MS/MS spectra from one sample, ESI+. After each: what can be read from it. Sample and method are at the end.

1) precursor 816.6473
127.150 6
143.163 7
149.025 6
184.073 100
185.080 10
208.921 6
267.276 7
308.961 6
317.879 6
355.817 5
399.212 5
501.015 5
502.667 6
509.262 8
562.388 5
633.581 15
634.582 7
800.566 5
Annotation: Lipid: PC 38:1 (C46H90NO8P, [M+H]+). It comes off at 606 s.
Annotated peaks: 633.581: C41H77O4+ | 562.388: C29H57NO7P+ | 185.080: C9H13O4+ | 184.073: C5H15NO4P+

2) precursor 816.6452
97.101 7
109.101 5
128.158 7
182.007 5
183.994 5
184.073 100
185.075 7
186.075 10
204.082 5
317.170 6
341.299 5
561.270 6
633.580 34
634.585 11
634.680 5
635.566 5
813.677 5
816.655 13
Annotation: phosphatidylcholine; PC 38:1; C46H90NO8P; [M+H]+. Only the total of carbons and double bonds is known. It comes off at 467 s.
Annotated peaks: 816.655: C46H91NO8P+ precursor | 633.580: C41H77O4+ | 184.073: C5H15NO4P+ | 182.007: C7H4NO5+ | 109.101: C8H13+ | 97.101: C7H13+

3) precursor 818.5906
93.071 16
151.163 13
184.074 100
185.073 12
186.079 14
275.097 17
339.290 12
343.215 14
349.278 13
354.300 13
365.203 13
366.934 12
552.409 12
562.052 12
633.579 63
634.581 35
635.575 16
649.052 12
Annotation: Lipid: PS 38:1 (C44H84NO10P, [M+H]+). It comes off at 434 s.
Annotated peaks: 635.575: C37H80O5P+ | 633.579: C41H77O4+ | 354.300: C21H40NO3+ | 349.278: C25H35N+• | 343.215: C21H29NO3+• | 339.290: C21H39O3+

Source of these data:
Organism or sample type: Mus musculus
Acquired on: maXis
Sample metadata: sex: female; extract: ethanol-water (9:1); health: healthy; method: extraction ethanol-water (9:1); C18 positive ESI; genotype: specific pathogen free
Data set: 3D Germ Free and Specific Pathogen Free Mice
